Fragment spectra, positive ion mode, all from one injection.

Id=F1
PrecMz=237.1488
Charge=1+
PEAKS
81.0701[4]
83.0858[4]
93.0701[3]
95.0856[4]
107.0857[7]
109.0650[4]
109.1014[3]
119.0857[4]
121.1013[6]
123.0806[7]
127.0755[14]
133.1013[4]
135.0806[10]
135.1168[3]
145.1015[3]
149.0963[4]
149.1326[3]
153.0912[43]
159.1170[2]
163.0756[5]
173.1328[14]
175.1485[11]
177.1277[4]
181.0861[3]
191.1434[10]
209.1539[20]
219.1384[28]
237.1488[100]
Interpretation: C14H21O3+; most likely C14H20O3 as [M+H]+. No structure assigned. Elutes at 10.0 min.
Peaks:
81.0701 C6H9+
83.0858 C6H11+
93.0701 C7H9+
95.0856 C7H11+
107.0857 C8H11+
109.0650 C7H9O+
109.1014 C8H13+
119.0857 C9H11+
121.1013 C9H13+
123.0806 C8H11O+
127.0755 C7H11O2+
133.1013 C10H13+
135.0806 C9H11O+
135.1168 C10H15+
145.1015 C11H13+ (loss of C3H8O3)
149.0963 C10H13O+ (loss of C4H8O2)
149.1326 C11H17+ (loss of C3H4O3)
153.0912 C9H13O2+ (loss of C5H8O)
159.1170 C12H15+ (loss of C2H6O3)
163.0756 C10H11O2+ (loss of C4H10O)
173.1328 C13H17+ (loss of CH2O2 + H2O)
175.1485 C13H19+ (loss of CH2O3)
177.1277 C12H17O+ (loss of C2H4O2)
181.0861 C10H13O3+ (loss of C4H8)
191.1434 C13H19O+ (loss of CH2O2)
209.1539 C13H21O2+ (loss of CO)
219.1384 C14H19O2+ (loss of H2O)
237.1488 C14H21O3+ (precursor)

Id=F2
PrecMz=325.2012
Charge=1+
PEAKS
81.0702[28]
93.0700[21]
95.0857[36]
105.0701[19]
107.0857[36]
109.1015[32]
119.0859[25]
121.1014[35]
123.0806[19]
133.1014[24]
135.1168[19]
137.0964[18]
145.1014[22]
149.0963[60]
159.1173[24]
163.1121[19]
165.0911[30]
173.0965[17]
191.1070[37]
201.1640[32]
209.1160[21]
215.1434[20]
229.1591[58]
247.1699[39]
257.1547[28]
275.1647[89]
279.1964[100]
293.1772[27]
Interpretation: C18H29O5+; most likely C18H28O5 as [M+H]+. No structure assigned. Elutes at 10.0 min.
Peaks:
81.0702 C6H9+
93.0700 C7H9+
95.0857 C7H11+
105.0701 C8H9+
107.0857 C8H11+
109.1015 C8H13+
119.0859 C9H11+
121.1014 C9H13+
123.0806 C8H11O+
133.1014 C10H13+
135.1168 C10H15+
137.0964 C9H13O+
145.1014 C11H13+
149.0963 C10H13O+
159.1173 C12H15+
163.1121 C11H15O+
165.0911 C10H13O2+
173.0965 C12H13O+
191.1070 C12H15O2+
201.1640 C15H21+
215.1434 C15H19O+
229.1591 C16H21O+ (loss of C2H8O4)
247.1699 C16H23O2+ (loss of C2H6O3)
257.1547 C17H21O2+ (loss of CH8O3)
275.1647 C17H23O3+ (loss of CH6O2)
279.1964 C17H27O3+ (loss of CH2O2)

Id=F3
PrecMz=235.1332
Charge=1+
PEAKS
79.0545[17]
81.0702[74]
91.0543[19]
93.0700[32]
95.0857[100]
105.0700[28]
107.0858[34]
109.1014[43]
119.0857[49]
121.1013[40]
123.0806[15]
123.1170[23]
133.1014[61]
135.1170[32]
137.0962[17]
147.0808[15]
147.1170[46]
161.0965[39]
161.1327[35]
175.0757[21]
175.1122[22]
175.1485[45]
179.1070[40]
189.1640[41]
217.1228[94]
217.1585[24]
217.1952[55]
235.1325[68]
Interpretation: C14H19O3+; most likely C14H18O3 as [M+H]+. No structure assigned. Elutes at 10.2 min.
Peaks:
79.0545 C6H7+
81.0702 C6H9+
91.0543 C7H7+
93.0700 C7H9+
95.0857 C7H11+
105.0700 C8H9+
107.0858 C8H11+
109.1014 C8H13+
119.0857 C9H11+
121.1013 C9H13+
123.0806 C8H11O+
123.1170 C9H15+
133.1014 C10H13+
135.1170 C10H15+
137.0962 C9H13O+ (loss of C5H6O2)
147.0808 C10H11O+ (loss of C4H8O2)
147.1170 C11H15+ (loss of C3H4O3)
161.0965 C11H13O+ (loss of C3H6O2)
161.1327 C12H17+ (loss of C2H2O3)
175.0757 C11H11O2+ (loss of C3H8O)
175.1122 C12H15O+ (loss of C2H4O2)
179.1070 C11H15O2+ (loss of C3H4O)
217.1228 C14H17O2+ (loss of H2O)
235.1325 C14H19O3+ (precursor)

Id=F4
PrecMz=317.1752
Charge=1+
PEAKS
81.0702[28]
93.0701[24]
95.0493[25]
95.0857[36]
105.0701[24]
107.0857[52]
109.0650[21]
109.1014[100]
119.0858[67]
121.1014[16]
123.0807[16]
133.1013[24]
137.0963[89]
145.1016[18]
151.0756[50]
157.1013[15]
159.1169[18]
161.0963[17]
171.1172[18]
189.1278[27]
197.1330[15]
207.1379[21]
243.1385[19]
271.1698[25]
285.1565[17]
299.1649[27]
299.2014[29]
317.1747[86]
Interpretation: Composition C19H25O4+; not identified further. Elutes at 9.5 min.
Peaks:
81.0702 C6H9+
93.0701 C7H9+
95.0493 C6H7O+
95.0857 C7H11+
105.0701 C8H9+
107.0857 C8H11+
109.0650 C7H9O+
109.1014 C8H13+
119.0858 C9H11+
121.1014 C9H13+
123.0807 C8H11O+
133.1013 C10H13+
137.0963 C9H13O+
145.1016 C11H13+
151.0756 C9H11O2+
157.1013 C12H13+
159.1169 C12H15+
161.0963 C11H13O+
171.1172 C13H15+
189.1278 C13H17O+
197.1330 C15H17+
207.1379 C13H19O2+
243.1385 C16H19O2+ (loss of C3H6O2)
271.1698 C18H23O2+ (loss of CH2O2)
299.1649 C19H23O3+ (loss of H2O)
317.1747 C19H25O4+ (precursor)

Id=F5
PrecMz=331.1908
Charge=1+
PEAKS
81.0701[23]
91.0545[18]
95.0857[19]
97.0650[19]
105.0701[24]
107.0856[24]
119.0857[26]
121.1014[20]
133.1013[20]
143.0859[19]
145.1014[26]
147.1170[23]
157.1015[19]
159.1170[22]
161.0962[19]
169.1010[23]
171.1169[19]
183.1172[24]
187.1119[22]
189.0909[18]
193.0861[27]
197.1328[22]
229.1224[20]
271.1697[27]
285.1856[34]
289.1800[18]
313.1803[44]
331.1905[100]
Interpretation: Composition C20H27O4+; not identified further. Elutes at 9.5 min.
Peaks:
81.0701 C6H9+
91.0545 C7H7+
95.0857 C7H11+
97.0650 C6H9O+
105.0701 C8H9+
107.0856 C8H11+
119.0857 C9H11+
121.1014 C9H13+
133.1013 C10H13+
143.0859 C11H11+
145.1014 C11H13+
147.1170 C11H15+
157.1015 C12H13+
159.1170 C12H15+
161.0962 C11H13O+
169.1010 C13H13+
171.1169 C13H15+
183.1172 C14H15+
187.1119 C13H15O+
189.0909 C12H13O2+
193.0861 C11H13O3+
197.1328 C15H17+
229.1224 C15H17O2+
271.1697 C18H23O2+ (loss of C2H4O2)
285.1856 C19H25O2+ (loss of CH2O2)
289.1800 C18H25O3+ (loss of C2H2O)
313.1803 C20H25O3+ (loss of H2O)
331.1905 C20H27O4+ (precursor)

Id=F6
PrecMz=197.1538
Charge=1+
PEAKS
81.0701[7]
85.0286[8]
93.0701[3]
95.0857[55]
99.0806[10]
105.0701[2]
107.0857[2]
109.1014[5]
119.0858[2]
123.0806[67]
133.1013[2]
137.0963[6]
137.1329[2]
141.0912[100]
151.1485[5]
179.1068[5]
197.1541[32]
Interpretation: Composition C12H21O2+; not identified further. Elutes at 9.5 min.
Peaks:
81.0701 C6H9+
85.0286 C4H5O2+
95.0857 C7H11+
99.0806 C6H11O+ (loss of C6H10O)
109.1014 C8H13+ (loss of C4H8O2)
123.0806 C8H11O+ (loss of C4H10O)
137.0963 C9H13O+ (loss of C3H8O)
141.0912 C8H13O2+ (loss of C4H8)
151.1485 C11H19+ (loss of CH2O2)
197.1541 C12H21O2+ (precursor)

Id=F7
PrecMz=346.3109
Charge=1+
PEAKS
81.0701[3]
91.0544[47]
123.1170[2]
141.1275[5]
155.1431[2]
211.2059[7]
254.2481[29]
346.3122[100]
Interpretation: C23H40NO+; most likely C23H40NO as [M]+. No structure assigned. Elutes at 9.9 min.
Candidates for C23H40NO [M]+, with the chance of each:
CC(=O)CCCCCCCCCCCC[N+](C)(C)Cc1ccccc1 6%
CCCCCCCCCCCC(=O)CC[N+](C)(C)Cc1ccccc1 (in silico) 4%
CCCCCCCCC(=O)CCCCC[N+](C)(C)Cc1ccccc1 (in silico) 3%
other 87%
Peaks:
81.0701 C6H9+
91.0544 C7H7+
141.1275 C9H17O+
211.2059 C14H27O+
254.2481 C16H32NO+ (loss of C7H8)
346.3122 C23H40NO+ (precursor)

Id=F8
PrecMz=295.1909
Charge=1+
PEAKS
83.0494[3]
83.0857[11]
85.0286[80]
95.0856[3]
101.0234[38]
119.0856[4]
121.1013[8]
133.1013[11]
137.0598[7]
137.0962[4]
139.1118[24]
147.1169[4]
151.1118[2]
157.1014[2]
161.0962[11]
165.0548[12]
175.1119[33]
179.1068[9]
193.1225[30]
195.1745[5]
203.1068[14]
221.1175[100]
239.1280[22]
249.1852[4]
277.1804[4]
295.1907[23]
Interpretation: C17H27O4+; most likely C17H26O4 as [M+H]+. No structure assigned. Elutes at 9.6 min.
Peaks:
83.0857 C6H11+
85.0286 C4H5O2+
101.0234 C4H5O3+
119.0856 C9H11+
121.1013 C9H13+
133.1013 C10H13+
137.0598 C8H9O2+
139.1118 C9H15O+
161.0962 C11H13O+
165.0548 C9H9O3+
175.1119 C12H15O+
179.1068 C11H15O2+
193.1225 C12H17O2+
195.1745 C13H23O+
221.1175 C13H17O3+ (loss of C4H10O)
239.1280 C13H19O4+ (loss of C4H8)
249.1852 C16H25O2+ (loss of CH2O2)
295.1907 C17H27O4+ (precursor)

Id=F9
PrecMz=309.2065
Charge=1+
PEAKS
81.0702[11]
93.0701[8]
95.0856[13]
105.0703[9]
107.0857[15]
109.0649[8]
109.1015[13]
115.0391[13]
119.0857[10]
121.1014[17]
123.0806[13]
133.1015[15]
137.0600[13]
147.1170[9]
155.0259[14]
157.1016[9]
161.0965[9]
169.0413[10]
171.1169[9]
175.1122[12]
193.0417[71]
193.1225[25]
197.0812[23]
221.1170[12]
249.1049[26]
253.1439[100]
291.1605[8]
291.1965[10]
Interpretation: Composition C18H29O4+; not identified further. Elutes at 10.0 min.
Peaks:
81.0702 C6H9+
93.0701 C7H9+
95.0856 C7H11+
105.0703 C8H9+
107.0857 C8H11+
109.0649 C7H9O+
109.1015 C8H13+
115.0391 C5H7O3+
119.0857 C9H11+
121.1014 C9H13+
123.0806 C8H11O+
133.1015 C10H13+
137.0600 C8H9O2+
147.1170 C11H15+
157.1016 C12H13+
161.0965 C11H13O+
175.1122 C12H15O+
193.1225 C12H17O2+
197.0812 C10H13O4+
221.1170 C13H17O3+ (loss of C5H12O)
253.1439 C14H21O4+ (loss of C4H8)
291.1965 C18H27O3+ (loss of H2O)

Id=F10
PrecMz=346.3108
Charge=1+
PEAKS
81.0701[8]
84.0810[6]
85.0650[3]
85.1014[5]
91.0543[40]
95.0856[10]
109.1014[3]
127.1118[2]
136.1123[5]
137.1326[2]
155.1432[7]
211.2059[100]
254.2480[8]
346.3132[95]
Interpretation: Unassigned. Elutes at 10.0 min.

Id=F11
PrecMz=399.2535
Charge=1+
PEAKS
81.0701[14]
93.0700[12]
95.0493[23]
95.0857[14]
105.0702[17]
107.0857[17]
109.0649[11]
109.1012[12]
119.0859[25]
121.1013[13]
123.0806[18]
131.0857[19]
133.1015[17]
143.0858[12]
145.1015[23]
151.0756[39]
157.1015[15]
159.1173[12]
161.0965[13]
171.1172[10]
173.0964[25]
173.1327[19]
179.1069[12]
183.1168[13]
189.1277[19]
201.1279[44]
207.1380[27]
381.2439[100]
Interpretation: C25H35O4+; most likely C25H34O4 as [M+H]+. No structure assigned. Elutes at 9.7 min.
Peaks:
81.0701 C6H9+
93.0700 C7H9+
95.0493 C6H7O+
95.0857 C7H11+
105.0702 C8H9+
107.0857 C8H11+
109.0649 C7H9O+
109.1012 C8H13+
119.0859 C9H11+
121.1013 C9H13+
123.0806 C8H11O+
131.0857 C10H11+
133.1015 C10H13+
143.0858 C11H11+
145.1015 C11H13+
151.0756 C9H11O2+
157.1015 C12H13+
159.1173 C12H15+
161.0965 C11H13O+
171.1172 C13H15+
173.0964 C12H13O+
173.1327 C13H17+
179.1069 C11H15O2+
183.1168 C14H15+
189.1277 C13H17O+
201.1279 C14H17O+
207.1380 C13H19O2+
381.2439 C25H33O3+ (loss of H2O)

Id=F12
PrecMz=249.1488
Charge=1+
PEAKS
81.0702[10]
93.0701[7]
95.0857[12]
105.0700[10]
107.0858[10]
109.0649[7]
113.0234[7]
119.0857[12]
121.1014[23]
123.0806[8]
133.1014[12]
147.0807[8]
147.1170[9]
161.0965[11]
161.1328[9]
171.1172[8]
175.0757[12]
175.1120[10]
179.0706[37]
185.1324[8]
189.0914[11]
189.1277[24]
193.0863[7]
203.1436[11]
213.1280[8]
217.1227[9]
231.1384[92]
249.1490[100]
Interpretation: C15H21O3+; most likely C15H20O3 as [M+H]+. No structure assigned. Elutes at 9.8 min.
Peaks:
81.0702 C6H9+
93.0701 C7H9+
95.0857 C7H11+
105.0700 C8H9+
107.0858 C8H11+
109.0649 C7H9O+
113.0234 C5H5O3+
119.0857 C9H11+
121.1014 C9H13+
123.0806 C8H11O+
133.1014 C10H13+
147.0807 C10H11O+
147.1170 C11H15+
161.0965 C11H13O+ (loss of C4H8O2)
161.1328 C12H17+ (loss of C3H4O3)
171.1172 C13H15+ (loss of C2H6O3)
175.0757 C11H11O2+ (loss of C4H10O)
175.1120 C12H15O+ (loss of C3H6O2)
179.0706 C10H11O3+ (loss of C5H10)
185.1324 C14H17+ (loss of CH2O2 + H2O)
189.0914 C12H13O2+ (loss of C3H8O)
189.1277 C13H17O+ (loss of C2H4O2)
193.0863 C11H13O3+ (loss of C4H8)
203.1436 C14H19O+ (loss of CH2O2)
213.1280 C15H17O+ (loss of 2 H2O)
217.1227 C14H17O2+ (loss of CH4O)
231.1384 C15H19O2+ (loss of H2O)
249.1490 C15H21O3+ (precursor)

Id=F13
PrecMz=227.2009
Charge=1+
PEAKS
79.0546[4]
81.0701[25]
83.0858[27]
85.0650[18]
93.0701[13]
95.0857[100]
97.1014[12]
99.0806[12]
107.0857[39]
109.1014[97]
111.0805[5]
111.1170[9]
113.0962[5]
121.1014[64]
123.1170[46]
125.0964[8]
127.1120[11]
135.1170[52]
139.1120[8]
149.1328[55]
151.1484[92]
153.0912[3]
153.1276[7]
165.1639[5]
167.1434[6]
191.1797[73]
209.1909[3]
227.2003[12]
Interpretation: Composition C14H27O2+; not identified further. Elutes at 9.7 min.
Peaks:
81.0701 C6H9+
83.0858 C6H11+
85.0650 C5H9O+
93.0701 C7H9+
95.0857 C7H11+
97.1014 C7H13+
99.0806 C6H11O+
107.0857 C8H11+
109.1014 C8H13+
111.0805 C7H11O+
111.1170 C8H15+
113.0962 C7H13O+
121.1014 C9H13+
123.1170 C9H15+
125.0964 C8H13O+
127.1120 C8H15O+
139.1120 C9H15O+ (loss of C5H12O)
149.1328 C11H17+ (loss of C3H10O2)
151.1484 C11H19+ (loss of C3H8O2)
153.1276 C10H17O+ (loss of C4H10O)
165.1639 C12H21+ (loss of C2H6O2)
167.1434 C11H19O+ (loss of C3H8O)
191.1797 C14H23+ (loss of 2 H2O)
227.2003 C14H27O2+ (precursor)

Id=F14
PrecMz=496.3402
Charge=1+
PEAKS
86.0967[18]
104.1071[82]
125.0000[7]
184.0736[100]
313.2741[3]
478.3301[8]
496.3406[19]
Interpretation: lysophosphatidylcholine; LPC 16:0; C24H50NO7P; [M+H]+. Branching and the place of the chain on the backbone are not determined. Elutes at 10.3 min.
Peaks:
86.0967 C5H12N+
104.1071 C5H14NO+
125.0000 C2H6O4P+
184.0736 C5H15NO4P+
478.3301 C24H49NO6P+ (loss of H2O)
496.3406 C24H51NO7P+ (precursor)

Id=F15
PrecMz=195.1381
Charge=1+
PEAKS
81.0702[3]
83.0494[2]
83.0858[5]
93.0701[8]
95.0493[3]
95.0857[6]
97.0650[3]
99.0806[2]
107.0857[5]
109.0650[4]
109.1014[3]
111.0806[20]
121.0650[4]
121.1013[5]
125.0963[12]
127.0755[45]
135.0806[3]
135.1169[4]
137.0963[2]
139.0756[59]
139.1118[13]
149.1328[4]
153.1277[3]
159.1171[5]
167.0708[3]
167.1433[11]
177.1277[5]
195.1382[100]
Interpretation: Composition C12H19O2+; not identified further. Elutes at 10.2 min.
Peaks:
81.0702 C6H9+
83.0858 C6H11+
93.0701 C7H9+
95.0493 C6H7O+
95.0857 C7H11+
97.0650 C6H9O+ (loss of C6H10O)
107.0857 C8H11+ (loss of C4H8O2)
109.0650 C7H9O+ (loss of C5H10O)
109.1014 C8H13+ (loss of C4H6O2)
111.0806 C7H11O+ (loss of C5H8O)
121.0650 C8H9O+ (loss of C4H10O)
121.1013 C9H13+ (loss of C3H6O2)
125.0963 C8H13O+ (loss of C4H6O)
127.0755 C7H11O2+ (loss of C5H8)
135.0806 C9H11O+ (loss of C3H8O)
135.1169 C10H15+ (loss of C2H4O2)
139.0756 C8H11O2+ (loss of C4H8)
139.1118 C9H15O+ (loss of C3H4O)
149.1328 C11H17+ (loss of CH2O2)
153.1277 C10H17O+ (loss of C2H2O)
159.1171 C12H15+ (loss of 2 H2O)
167.1433 C11H19O+ (loss of CO)
177.1277 C12H17O+ (loss of H2O)
195.1382 C12H19O2+ (precursor)

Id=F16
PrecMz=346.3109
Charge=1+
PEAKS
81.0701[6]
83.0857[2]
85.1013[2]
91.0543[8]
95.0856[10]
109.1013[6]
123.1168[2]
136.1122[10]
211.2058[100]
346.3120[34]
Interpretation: C23H40NO+; most likely C23H40NO as [M]+. No structure assigned. Elutes at 10.2 min.
Candidates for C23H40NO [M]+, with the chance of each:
CCCCCCCCCCC(=O)CCC[N+](C)(C)Cc1ccccc1 (in silico) 17%
other 83%
Peaks:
81.0701 C6H9+
91.0543 C7H7+
95.0856 C7H11+
109.1013 C8H13+
136.1122 C9H14N+
211.2058 C14H27O+
346.3120 C23H40NO+ (precursor)

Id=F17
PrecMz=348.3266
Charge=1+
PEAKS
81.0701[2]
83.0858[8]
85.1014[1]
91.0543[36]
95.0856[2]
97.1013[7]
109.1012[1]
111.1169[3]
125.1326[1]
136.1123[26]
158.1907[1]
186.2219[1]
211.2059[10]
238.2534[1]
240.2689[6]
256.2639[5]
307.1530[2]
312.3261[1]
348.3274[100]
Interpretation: Composition C23H42NO+; not identified further. Elutes at 9.9 min.
Peaks:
81.0701 C6H9+
83.0858 C6H11+
91.0543 C7H7+
95.0856 C7H11+
97.1013 C7H13+
111.1169 C8H15+
136.1123 C9H14N+
211.2059 C14H27O+
240.2689 C16H34N+
256.2639 C16H34NO+ (loss of C7H8)
348.3274 C23H42NO+ (precursor)

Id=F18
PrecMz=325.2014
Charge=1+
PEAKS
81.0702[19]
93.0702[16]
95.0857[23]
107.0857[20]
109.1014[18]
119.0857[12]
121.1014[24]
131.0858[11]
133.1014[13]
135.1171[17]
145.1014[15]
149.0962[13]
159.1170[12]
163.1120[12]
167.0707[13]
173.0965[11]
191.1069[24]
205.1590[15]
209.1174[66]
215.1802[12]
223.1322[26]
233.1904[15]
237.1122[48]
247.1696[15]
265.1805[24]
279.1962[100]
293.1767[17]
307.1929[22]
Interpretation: Composition C18H29O5+; not identified further. Elutes at 9.8 min.
Peaks:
81.0702 C6H9+
93.0702 C7H9+
95.0857 C7H11+
107.0857 C8H11+
109.1014 C8H13+
119.0857 C9H11+
121.1014 C9H13+
131.0858 C10H11+
133.1014 C10H13+
135.1171 C10H15+
145.1014 C11H13+
149.0962 C10H13O+
159.1170 C12H15+
163.1120 C11H15O+
167.0707 C9H11O3+
173.0965 C12H13O+
191.1069 C12H15O2+
205.1590 C14H21O+
209.1174 C12H17O3+
215.1802 C16H23+
233.1904 C16H25O+ (loss of C2H4O4)
237.1122 C13H17O4+ (loss of C5H12O)
247.1696 C16H23O2+ (loss of C2H6O3)
265.1805 C16H25O3+ (loss of C2H4O2)
279.1962 C17H27O3+ (loss of CH2O2)

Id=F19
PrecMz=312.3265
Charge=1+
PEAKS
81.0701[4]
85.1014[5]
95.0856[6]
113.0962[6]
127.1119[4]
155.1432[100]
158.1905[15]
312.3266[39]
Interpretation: Composition C20H42NO+; not identified further. May be an in-source fragment. Elutes at 9.9 min.
Peaks:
81.0701 C6H9+
85.1014 C6H13+
95.0856 C7H11+
113.0962 C7H13O+
155.1432 C10H19O+
158.1905 C10H24N+
312.3266 C20H42NO+ (precursor)

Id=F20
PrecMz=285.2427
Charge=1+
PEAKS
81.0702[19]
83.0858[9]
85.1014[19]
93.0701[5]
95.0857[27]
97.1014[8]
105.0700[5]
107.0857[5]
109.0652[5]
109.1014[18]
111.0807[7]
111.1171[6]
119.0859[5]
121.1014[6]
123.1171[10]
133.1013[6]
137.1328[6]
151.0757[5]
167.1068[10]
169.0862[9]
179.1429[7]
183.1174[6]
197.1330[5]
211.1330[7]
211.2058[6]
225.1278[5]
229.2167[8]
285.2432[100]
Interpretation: Composition C17H33O3+; not identified further. Elutes at 10.0 min.
Peaks:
81.0702 C6H9+
83.0858 C6H11+
85.1014 C6H13+
93.0701 C7H9+
95.0857 C7H11+
97.1014 C7H13+
105.0700 C8H9+
107.0857 C8H11+
109.0652 C7H9O+
109.1014 C8H13+
111.0807 C7H11O+
111.1171 C8H15+
119.0859 C9H11+
121.1014 C9H13+
123.1171 C9H15+
133.1013 C10H13+
137.1328 C10H17+
211.2058 C14H27O+ (loss of C3H6O2)
229.2167 C14H29O2+ (loss of C3H4O)
285.2432 C17H33O3+ (precursor)

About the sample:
Source given for the study: environmental samples
MS platform: Q Exactive
Preparation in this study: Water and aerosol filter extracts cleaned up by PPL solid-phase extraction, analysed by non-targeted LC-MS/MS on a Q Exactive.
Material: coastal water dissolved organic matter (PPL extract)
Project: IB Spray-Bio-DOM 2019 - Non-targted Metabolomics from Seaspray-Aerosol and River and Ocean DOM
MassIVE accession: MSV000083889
